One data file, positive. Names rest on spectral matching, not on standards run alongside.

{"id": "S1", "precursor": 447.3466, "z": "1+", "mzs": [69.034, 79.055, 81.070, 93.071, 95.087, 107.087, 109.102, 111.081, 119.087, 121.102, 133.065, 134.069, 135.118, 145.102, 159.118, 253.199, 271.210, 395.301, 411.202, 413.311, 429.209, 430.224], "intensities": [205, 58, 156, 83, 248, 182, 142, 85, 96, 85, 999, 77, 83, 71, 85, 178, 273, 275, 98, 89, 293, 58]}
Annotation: Ion formula C28H47O4+; adduct and structure open. RT 4.5 min.
Fragment ions: 69.034 C4H5O+ | 79.055 C6H7+ | 81.070 C6H9+ | 93.071 C7H9+ | 95.087 C7H11+ | 107.087 C8H11+ | 109.102 C8H13+ | 111.081 C7H11O+ | 121.102 C9H13+ | 133.065 C9H9O+
Ranked candidates for C28H46O4 [M+H]+: C=C1C(=CC=C2CCCC3(C)C2CCC3C(C)OCCCCC(C)(C)O)CC(O)CC1O: 0.30 | C=C1C(=CC=C2CCCC3(C)C2CCC3C(C)OCCC(O)(CC)CC)CC(O)CC1O: 0.21 | C=C1C(=CC=C2CCCC3(C)C2CCC3C(C)(CCCC(C)(C)O)OC)CC(O)CC1O: 0.09 | other: 0.40

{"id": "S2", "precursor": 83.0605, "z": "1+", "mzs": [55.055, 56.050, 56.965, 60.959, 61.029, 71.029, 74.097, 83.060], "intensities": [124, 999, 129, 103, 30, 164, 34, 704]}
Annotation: Likely formula C4H6N2 ([M+H]+, ion C4H7N2+). RT 5.0 min.
Fragment ions: 56.050 C3H6N+ (loss of HCN) | 83.060 C4H7N2+ (precursor)
Ranked candidates for C4H6N2 [M+H]+: Fomepizole, Cc1cn[nH]c1: 0.34 | 4-methylimidazole, Cc1cnc[nH]1: 0.06 | other: 0.60

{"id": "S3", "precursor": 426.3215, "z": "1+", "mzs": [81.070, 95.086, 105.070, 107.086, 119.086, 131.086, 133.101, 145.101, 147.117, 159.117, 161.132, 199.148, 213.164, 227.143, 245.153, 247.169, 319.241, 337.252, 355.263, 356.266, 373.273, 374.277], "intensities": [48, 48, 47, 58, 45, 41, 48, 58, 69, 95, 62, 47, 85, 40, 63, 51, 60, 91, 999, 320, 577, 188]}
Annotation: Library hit: cholic acid; C24H40O5; [M+NH4]+; CC(CCC(=O)O)C1CCC2C3C(O)CC4CC(O)CCC4(C)C3CC(O)C12C. RT 4.6 min.
Fragment ions: 81.070 C6H9+ | 95.086 C7H11+ | 105.070 C8H9+ | 107.086 C8H11+ | 119.086 C9H11+ | 131.086 C10H11+ | 133.101 C10H13+ | 145.101 C11H13+ | 147.117 C11H15+ | 159.117 C12H15+ | 161.132 C12H17+ | 199.148 C15H19+ | 213.164 C16H21+ | 227.143 C16H19O+ | 337.252 C24H33O+ (loss of H11NO4) | 355.263 C24H35O2+ (loss of H9NO3) | 373.273 C24H37O3+ (loss of 2 H2O + NH3)

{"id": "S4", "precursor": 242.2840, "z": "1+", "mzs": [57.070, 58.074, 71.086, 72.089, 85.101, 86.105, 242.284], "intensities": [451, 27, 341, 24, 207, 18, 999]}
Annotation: Ion formula C16H36N+; adduct and structure open. RT 5.3 min.
Fragment ions: 57.070 C4H9+ | 71.086 C5H11+ | 85.101 C6H13+ | 242.284 C16H36N+ (precursor)

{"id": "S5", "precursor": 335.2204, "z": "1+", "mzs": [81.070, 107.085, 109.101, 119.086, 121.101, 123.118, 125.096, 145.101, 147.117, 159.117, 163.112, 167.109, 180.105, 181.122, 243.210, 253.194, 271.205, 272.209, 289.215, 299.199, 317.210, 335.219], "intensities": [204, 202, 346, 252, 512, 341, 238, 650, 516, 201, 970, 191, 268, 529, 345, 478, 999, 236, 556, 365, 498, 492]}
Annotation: Likely formula C20H30O4 ([M+H]+, ion C20H31O4+). RT 4.6 min.
Fragment ions: 81.070 C6H9+ | 107.085 C8H11+ | 109.101 C8H13+ | 119.086 C9H11+ | 121.101 C9H13+ | 125.096 C8H13O+ | 145.101 C11H13+ | 147.117 C11H15+ | 159.117 C12H15+ | 163.112 C11H15O+ | 181.122 C11H17O2+ | 243.210 C18H27+ (loss of C2H4O4) | 253.194 C19H25+ (loss of CH6O4) | 271.205 C19H27O+ (loss of CH2O2 + H2O) | 289.215 C19H29O2+ (loss of CH2O2) | 299.199 C20H27O2+ (loss of 2 H2O) | 317.210 C20H29O3+ (loss of H2O) | 335.219 C20H31O4+ (precursor)
Ranked candidates for C20H30O4 [M+H]+: C=CC1(C)CC(O)C2(CCC3C(C)(C(=O)O)CCCC3(C)C2=O)C1: 0.14 | CC1(C(=O)O)CCCC2(C)C3CCC4CC3(CCC12)CC4C(=O)O: 0.06 | CC(C)C1=CC23CCC4C(C)(C(=O)O)CCCC4(C)C2CC1OO3: 0.05 | CC1C(=O)C23CCC4C(C)(C(=O)O)CCCC4(C)C2(O)CCC1C3: 0.04 | Agathic acid, C=C1CCC2C(C)(C(=O)O)CCCC2(C)C1CCC(C)=CC(=O)O: 0.03 | other: 0.68

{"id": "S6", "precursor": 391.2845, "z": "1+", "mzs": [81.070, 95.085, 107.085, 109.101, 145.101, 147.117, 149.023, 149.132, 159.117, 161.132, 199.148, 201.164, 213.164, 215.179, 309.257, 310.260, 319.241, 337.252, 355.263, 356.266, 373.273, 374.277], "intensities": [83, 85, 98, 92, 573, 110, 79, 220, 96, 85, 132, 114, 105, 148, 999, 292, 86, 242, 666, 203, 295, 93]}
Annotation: Level 2: 12-Ketolithocholic acid | C24H38O4 | [M+H]+ | C1CC2CC(O)CCC2(C)C2CC(=O)C3(C)C(C(C)CCC(=O)O)CCC3C12. RT 4.8 min.
Fragment ions: 81.070 C6H9+ | 95.085 C7H11+ | 107.085 C8H11+ | 109.101 C8H13+ | 145.101 C11H13+ | 147.117 C11H15+ | 149.132 C11H17+ | 159.117 C12H15+ | 161.132 C12H17+ | 199.148 C15H19+ | 201.164 C15H21+ | 213.164 C16H21+ | 215.179 C16H23+ | 309.257 C23H33+ (loss of CH6O4) | 319.241 C24H31+ (loss of H8O4) | 337.252 C24H33O+ (loss of 3 H2O) | 355.263 C24H35O2+ (loss of 2 H2O) | 373.273 C24H37O3+ (loss of H2O)

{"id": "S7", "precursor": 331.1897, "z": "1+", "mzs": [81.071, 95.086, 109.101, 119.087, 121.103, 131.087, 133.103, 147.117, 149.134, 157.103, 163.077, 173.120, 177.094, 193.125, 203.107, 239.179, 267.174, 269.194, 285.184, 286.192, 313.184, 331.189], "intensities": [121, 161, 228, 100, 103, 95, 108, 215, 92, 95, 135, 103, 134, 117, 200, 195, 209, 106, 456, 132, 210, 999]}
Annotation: Ion formula C20H27O4+; adduct and structure open. RT 4.6 min.
Fragment ions: 81.071 C6H9+ | 95.086 C7H11+ | 109.101 C8H13+ | 147.117 C11H15+ | 203.107 C13H15O2+ | 239.179 C18H23+ (loss of C2H4O4) | 267.174 C19H23O+ (loss of CH2O2 + H2O) | 285.184 C19H25O2+ (loss of CH2O2) | 286.192 C19H26O2+• | 331.189 C20H27O4+ (precursor)

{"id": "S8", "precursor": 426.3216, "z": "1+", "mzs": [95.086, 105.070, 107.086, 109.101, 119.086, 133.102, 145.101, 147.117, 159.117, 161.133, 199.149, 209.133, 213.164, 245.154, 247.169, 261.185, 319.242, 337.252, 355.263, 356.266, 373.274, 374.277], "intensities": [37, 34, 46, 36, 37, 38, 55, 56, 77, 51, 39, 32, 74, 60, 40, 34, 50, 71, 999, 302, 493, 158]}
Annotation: Level 2: cholic acid | C24H40O5 | [M+NH4]+ | CC(CCC(=O)O)C1CCC2C3C(O)CC4CC(O)CCC4(C)C3CC(O)C12C. RT 4.8 min.
Fragment ions: 95.086 C7H11+ | 105.070 C8H9+ | 107.086 C8H11+ | 119.086 C9H11+ | 133.102 C10H13+ | 145.101 C11H13+ | 147.117 C11H15+ | 159.117 C12H15+ | 161.133 C12H17+ | 199.149 C15H19+ | 209.133 C16H17+ | 213.164 C16H21+ | 337.252 C24H33O+ (loss of H11NO4) | 355.263 C24H35O2+ (loss of H9NO3) | 373.274 C24H37O3+ (loss of 2 H2O + NH3)

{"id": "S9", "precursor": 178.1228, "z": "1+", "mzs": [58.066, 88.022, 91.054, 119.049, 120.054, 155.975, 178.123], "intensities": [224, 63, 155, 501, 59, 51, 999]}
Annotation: Ion formula C11H16NO+; adduct and structure open. RT 4.9 min.
Fragment ions: 58.066 C3H8N+ | 91.054 C7H7+ (loss of C4H9NO) | 119.049 C8H7O+ (loss of C3H9N) | 178.123 C11H16NO+ (precursor)
Ranked candidates for C11H16NO [M]+: (3-formylphenyl)methyl-trimethylazanium, C[N+](C)(C)Cc1cccc(C=O)c1: 0.24 | (2-formylphenyl)methyl-trimethylazanium, C[N+](C)(C)Cc1ccccc1C=O: 0.24 | trimethyl(phenacyl)azanium, C[N+](C)(C)CC(=O)c1ccccc1: 0.16 | (4-formylphenyl)methyl-trimethylazanium, C[N+](C)(C)Cc1ccc(C=O)cc1: 0.04 | other: 0.32

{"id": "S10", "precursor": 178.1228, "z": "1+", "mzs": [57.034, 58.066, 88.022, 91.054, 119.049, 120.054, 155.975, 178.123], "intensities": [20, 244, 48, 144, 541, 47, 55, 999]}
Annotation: Ion formula C11H16NO+; adduct and structure open. Likely class: Benzene and substituted derivatives. RT 4.6 min.
Fragment ions: 58.066 C3H8N+ | 91.054 C7H7+ (loss of C4H9NO) | 119.049 C8H7O+ (loss of C3H9N) | 178.123 C11H16NO+ (precursor)
Ranked candidates for C11H16NO [M]+: (3-formylphenyl)methyl-trimethylazanium, C[N+](C)(C)Cc1cccc(C=O)c1: 0.24 | (2-formylphenyl)methyl-trimethylazanium, C[N+](C)(C)Cc1ccccc1C=O: 0.24 | trimethyl(phenacyl)azanium, C[N+](C)(C)CC(=O)c1ccccc1: 0.16 | (4-formylphenyl)methyl-trimethylazanium, C[N+](C)(C)Cc1ccc(C=O)cc1: 0.04 | other: 0.32

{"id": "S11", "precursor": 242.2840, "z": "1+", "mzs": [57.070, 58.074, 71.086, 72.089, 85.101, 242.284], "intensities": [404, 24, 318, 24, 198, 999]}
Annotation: Ion formula C16H36N+; adduct and structure open. RT 5.1 min.
Fragment ions: 57.070 C4H9+ | 71.086 C5H11+ | 85.101 C6H13+ | 242.284 C16H36N+ (precursor)

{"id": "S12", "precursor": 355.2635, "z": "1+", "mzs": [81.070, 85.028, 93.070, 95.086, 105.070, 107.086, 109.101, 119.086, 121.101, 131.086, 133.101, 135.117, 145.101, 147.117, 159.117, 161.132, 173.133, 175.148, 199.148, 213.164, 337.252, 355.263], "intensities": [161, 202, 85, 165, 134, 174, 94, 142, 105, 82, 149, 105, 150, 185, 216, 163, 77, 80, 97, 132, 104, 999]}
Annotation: Ion formula C24H35O2+; adduct and structure open. RT 4.7 min.
Fragment ions: 81.070 C6H9+ | 85.028 C4H5O2+ | 93.070 C7H9+ | 95.086 C7H11+ | 105.070 C8H9+ | 107.086 C8H11+ | 109.101 C8H13+ | 119.086 C9H11+ | 121.101 C9H13+ | 131.086 C10H11+ | 133.101 C10H13+ | 135.117 C10H15+ | 145.101 C11H13+ | 147.117 C11H15+ | 159.117 C12H15+ | 161.132 C12H17+ | 173.133 C13H17+ | 175.148 C13H19+ | 199.148 C15H19+ | 213.164 C16H21+ | 337.252 C24H33O+ (loss of H2O) | 355.263 C24H35O2+ (precursor)

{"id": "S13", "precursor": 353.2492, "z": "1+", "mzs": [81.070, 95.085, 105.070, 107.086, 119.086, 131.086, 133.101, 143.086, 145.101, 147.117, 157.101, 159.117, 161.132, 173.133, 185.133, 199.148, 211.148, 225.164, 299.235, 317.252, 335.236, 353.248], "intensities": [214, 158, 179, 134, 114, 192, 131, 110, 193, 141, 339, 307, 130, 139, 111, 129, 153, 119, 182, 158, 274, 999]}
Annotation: Ion formula C24H33O2+; adduct and structure open. Likely class: Steroids and steroid derivatives. RT 4.3 min.
Fragment ions: 81.070 C6H9+ | 95.085 C7H11+ | 105.070 C8H9+ | 107.086 C8H11+ | 119.086 C9H11+ | 131.086 C10H11+ | 133.101 C10H13+ | 143.086 C11H11+ | 145.101 C11H13+ | 147.117 C11H15+ | 157.101 C12H13+ | 159.117 C12H15+ | 161.132 C12H17+ | 173.133 C13H17+ | 185.133 C14H17+ | 199.148 C15H19+ | 211.148 C16H19+ | 225.164 C17H21+ | 335.236 C24H31O+ (loss of H2O) | 353.248 C24H33O2+ (precursor)

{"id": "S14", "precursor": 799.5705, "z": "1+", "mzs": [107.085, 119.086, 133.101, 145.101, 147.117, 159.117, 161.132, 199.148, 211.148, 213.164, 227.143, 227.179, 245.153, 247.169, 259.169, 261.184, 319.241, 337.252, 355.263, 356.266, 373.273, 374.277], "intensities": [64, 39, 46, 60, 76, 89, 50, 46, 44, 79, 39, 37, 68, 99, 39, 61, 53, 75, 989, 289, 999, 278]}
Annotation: Ion formula C48H79O9+; adduct and structure open. This ion alone may not settle the call. RT 4.4 min.
Fragment ions: 107.085 C8H11+ | 133.101 C10H13+ | 145.101 C11H13+ | 147.117 C11H15+ | 159.117 C12H15+ | 161.132 C12H17+ | 199.148 C15H19+ | 211.148 C16H19+ | 213.164 C16H21+ | 245.153 C16H21O2+ | 247.169 C16H23O2+ | 261.184 C17H25O2+ | 319.241 C24H31+ | 337.252 C24H33O+ | 355.263 C24H35O2+ | 373.273 C24H37O3+

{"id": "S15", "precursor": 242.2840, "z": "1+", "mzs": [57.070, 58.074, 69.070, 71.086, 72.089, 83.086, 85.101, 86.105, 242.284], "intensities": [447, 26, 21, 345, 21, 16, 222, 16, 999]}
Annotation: Ion formula C16H36N+; adduct and structure open. RT 5.5 min.
Fragment ions: 57.070 C4H9+ | 69.070 C5H9+ | 71.086 C5H11+ | 85.101 C6H13+ | 242.284 C16H36N+ (precursor)

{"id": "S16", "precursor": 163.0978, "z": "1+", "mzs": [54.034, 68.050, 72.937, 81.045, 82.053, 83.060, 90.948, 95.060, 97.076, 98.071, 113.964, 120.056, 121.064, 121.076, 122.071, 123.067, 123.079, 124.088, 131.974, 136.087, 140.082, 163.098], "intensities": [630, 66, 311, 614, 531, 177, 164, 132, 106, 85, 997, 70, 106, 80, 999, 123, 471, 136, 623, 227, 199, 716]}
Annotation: Ion formula C8H11N4+; adduct and structure open. RT 5.7 min.
Fragment ions: 54.034 C3H4N+ | 68.050 C4H6N+ (loss of C4H5N3) | 81.045 C4H5N2+ (loss of C4H6N2) | 83.060 C4H7N2+ (loss of C4H4N2) | 95.060 C5H7N2+ (loss of C3H4N2) | 97.076 C5H9N2+ (loss of C3H2N2) | 98.071 C4H8N3+ (loss of C4H3N) | 120.056 C6H6N3+ (loss of C2H5N) | 121.064 C6H7N3+• | 121.076 C7H9N2+ (loss of CH2N2) | 122.071 C6H8N3+ (loss of C2H3N) | 123.067 C5H7N4+ (loss of C3H4) | 123.079 C6H9N3+• | 124.088 C6H10N3+ (loss of C2HN) | 136.087 C7H10N3+ (loss of HCN) | 163.098 C8H11N4+ (precursor)

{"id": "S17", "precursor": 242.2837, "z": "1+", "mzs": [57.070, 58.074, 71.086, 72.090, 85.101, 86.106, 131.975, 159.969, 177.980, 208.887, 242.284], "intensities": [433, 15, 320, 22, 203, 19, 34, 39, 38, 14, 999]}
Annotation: Ion formula C16H36N+; adduct and structure open. RT 5.6 min.
Fragment ions: 57.070 C4H9+ | 71.086 C5H11+ | 85.101 C6H13+ | 242.284 C16H36N+ (precursor)

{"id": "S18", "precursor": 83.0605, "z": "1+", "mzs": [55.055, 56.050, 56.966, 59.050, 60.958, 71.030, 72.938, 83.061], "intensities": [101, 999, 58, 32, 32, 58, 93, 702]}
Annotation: Likely formula C4H6N2 ([M+H]+, ion C4H7N2+). RT 5.2 min.
Fragment ions: 56.050 C3H6N+ (loss of HCN) | 83.061 C4H7N2+ (precursor)
Ranked candidates for C4H6N2 [M+H]+: Fomepizole, Cc1cn[nH]c1: 0.34 | 4-methylimidazole, Cc1cnc[nH]1: 0.06 | other: 0.60

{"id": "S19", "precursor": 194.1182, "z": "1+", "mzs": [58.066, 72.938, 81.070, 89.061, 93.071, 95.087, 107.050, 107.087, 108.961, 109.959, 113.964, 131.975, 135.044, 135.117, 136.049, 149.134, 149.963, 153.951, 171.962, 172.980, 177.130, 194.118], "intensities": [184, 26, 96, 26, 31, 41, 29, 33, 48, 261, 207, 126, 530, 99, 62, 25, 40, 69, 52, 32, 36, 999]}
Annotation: Ion formula C11H16NO2+; adduct and structure open. RT 4.7 min.
Fragment ions: 58.066 C3H8N+ | 81.070 C6H9+ | 93.071 C7H9+ | 95.087 C7H11+ (loss of C4H5NO2) | 135.044 C8H7O2+ (loss of C3H9N) | 135.117 C10H15+ (loss of CHNO2) | 194.118 C11H16NO2+ (precursor)
Ranked candidates for C11H16NO2 [M]+: (4-carboxyphenyl)methyl-trimethylazanium, C[N+](C)(C)Cc1ccc(C(=O)O)cc1: 0.22 | (3-carboxyphenyl)methyl-trimethylazanium, C[N+](C)(C)Cc1cccc(C(=O)O)c1: 0.06 | other: 0.72

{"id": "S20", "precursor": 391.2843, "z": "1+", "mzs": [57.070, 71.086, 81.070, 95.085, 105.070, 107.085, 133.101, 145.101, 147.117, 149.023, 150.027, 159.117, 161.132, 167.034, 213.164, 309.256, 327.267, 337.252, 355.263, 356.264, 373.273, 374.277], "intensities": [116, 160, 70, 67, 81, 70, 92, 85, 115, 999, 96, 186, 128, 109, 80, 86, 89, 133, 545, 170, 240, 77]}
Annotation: Ion formula C24H39O4+; adduct and structure open. Likely class: Steroids and steroid derivatives. RT 4.6 min.
Fragment ions: 57.070 C4H9+ | 71.086 C5H11+ | 81.070 C6H9+ | 95.085 C7H11+ | 105.070 C8H9+ | 107.085 C8H11+ | 133.101 C10H13+ | 145.101 C11H13+ | 147.117 C11H15+ | 149.023 C8H5O3+ | 159.117 C12H15+ | 161.132 C12H17+ | 167.034 C8H7O4+ | 213.164 C16H21+ | 309.256 C23H33+ (loss of CH6O4) | 327.267 C23H35O+ (loss of CH2O2 + H2O) | 337.252 C24H33O+ (loss of 3 H2O) | 355.263 C24H35O2+ (loss of 2 H2O) | 373.273 C24H37O3+ (loss of H2O)

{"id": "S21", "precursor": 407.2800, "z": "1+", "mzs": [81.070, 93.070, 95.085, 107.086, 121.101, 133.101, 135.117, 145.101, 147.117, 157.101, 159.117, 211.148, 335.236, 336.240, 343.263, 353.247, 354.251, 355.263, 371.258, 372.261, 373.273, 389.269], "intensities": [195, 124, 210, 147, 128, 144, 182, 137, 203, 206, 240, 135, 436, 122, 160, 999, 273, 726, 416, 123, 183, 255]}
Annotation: [M+H]+ of C24H38O5; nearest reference CC(CCC(=O)O)C1CCC2C3C(=O)C(O)C4CC(O)CCC4(C)C3CCC12C, or a close isomer. Alternative with the same formula: 3-alpha-7-beta-12-keto (CC(CCC(=O)O)C1CCC2C3C(O)CC4CC(O)CCC4(C)C3CC(=O)C12C). RT 4.4 min.
Fragment ions: 81.070 C6H9+ | 93.070 C7H9+ | 95.085 C7H11+ | 107.086 C8H11+ | 121.101 C9H13+ | 133.101 C10H13+ | 135.117 C10H15+ | 145.101 C11H13+ | 147.117 C11H15+ | 157.101 C12H13+ | 159.117 C12H15+ | 211.148 C16H19+ | 335.236 C24H31O+ (loss of H8O4) | 343.263 C23H35O2+ (loss of CH2O2 + H2O) | 353.247 C24H33O2+ (loss of 3 H2O) | 371.258 C24H35O3+ (loss of 2 H2O) | 389.269 C24H37O4+ (loss of H2O)

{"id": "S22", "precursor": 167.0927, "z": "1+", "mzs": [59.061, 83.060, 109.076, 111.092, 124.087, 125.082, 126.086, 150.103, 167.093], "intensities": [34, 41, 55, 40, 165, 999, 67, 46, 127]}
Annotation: Likely formula C7H10N4O ([M+H]+, ion C7H11N4O+). Likely class: Organonitrogen compounds. RT 5.8 min.
Fragment ions: 83.060 C4H7N2+ (loss of C3H4N2O) | 109.076 C6H9N2+ (loss of CH2N2O) | 124.087 C6H10N3+ (loss of HNCO) | 125.082 C5H9N4+ (loss of C2H2O) | 167.093 C7H11N4O+ (precursor)
Ranked candidates for C7H10N4O [M+H]+: CC(=O)Nc1nc(C)nc(C)n1 (in silico): 0.06 | CC(=O)Nc1nnc(C)c(C)n1 (in silico): 0.05 | N-[6-(methylamino)pyrimidin-4-yl]acetamide, CNc1cc(NC(C)=O)ncn1: 0.04 | other: 0.85

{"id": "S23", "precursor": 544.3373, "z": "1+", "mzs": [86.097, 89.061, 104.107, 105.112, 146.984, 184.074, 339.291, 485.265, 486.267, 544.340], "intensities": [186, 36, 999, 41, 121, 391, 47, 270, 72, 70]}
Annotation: C26H52NO7P, [M+Na]+: LPC 18:1 or an isomer (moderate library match). RT 5.3 min.
Fragment ions: 86.097 C5H12N+ | 104.107 C5H14NO+ | 146.984 C4H4O4P+ | 339.291 C21H39O3+ | 485.265 C23H43NaO7P+ (loss of C3H9N) | 544.340 C26H52NNaO7P+ (precursor)

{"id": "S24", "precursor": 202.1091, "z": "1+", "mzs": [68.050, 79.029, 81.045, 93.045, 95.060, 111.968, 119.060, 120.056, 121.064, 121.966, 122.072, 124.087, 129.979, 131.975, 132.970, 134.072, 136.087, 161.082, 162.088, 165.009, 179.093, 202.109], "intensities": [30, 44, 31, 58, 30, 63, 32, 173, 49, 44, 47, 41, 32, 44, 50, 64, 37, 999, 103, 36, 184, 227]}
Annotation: Ion formula C10H12N5+; adduct and structure open. RT 5.8 min.
Fragment ions: 79.029 C4H3N2+ | 93.045 C5H5N2+ | 120.056 C6H6N3+ (loss of C4H6N2) | 122.072 C6H8N3+ (loss of C4H4N2) | 124.087 C6H10N3+ (loss of C4H2N2) | 134.072 C7H8N3+ (loss of C3H4N2) | 161.082 C8H9N4+ (loss of C2H3N) | 202.109 C10H12N5+ (precursor)

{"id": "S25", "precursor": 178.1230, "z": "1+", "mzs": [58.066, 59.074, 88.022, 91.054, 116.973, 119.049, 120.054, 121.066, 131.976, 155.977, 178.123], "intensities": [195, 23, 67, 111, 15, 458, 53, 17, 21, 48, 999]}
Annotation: Ion formula C11H16NO+; adduct and structure open. RT 5.1 min.
Fragment ions: 58.066 C3H8N+ | 91.054 C7H7+ (loss of C4H9NO) | 119.049 C8H7O+ (loss of C3H9N) | 178.123 C11H16NO+ (precursor)
Ranked candidates for C11H16NO [M]+: (3-formylphenyl)methyl-trimethylazanium, C[N+](C)(C)Cc1cccc(C=O)c1: 0.24 | (2-formylphenyl)methyl-trimethylazanium, C[N+](C)(C)Cc1ccccc1C=O: 0.24 | trimethyl(phenacyl)azanium, C[N+](C)(C)CC(=O)c1ccccc1: 0.16 | (4-formylphenyl)methyl-trimethylazanium, C[N+](C)(C)Cc1ccc(C=O)cc1: 0.04 | other: 0.32

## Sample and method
Organism or sample type: Mus musculus
Mass spectrometer: Q Exactive
Sample metadata: treatment: intermittent hypoxia and hypercapnia; genotype: Ldlr knockout; medium: high-fat diet; time: age 13.5 weeks; method: RPLC positive mode Q Exactive; material: feces; health: obstructive sleep apnea model
Dataset: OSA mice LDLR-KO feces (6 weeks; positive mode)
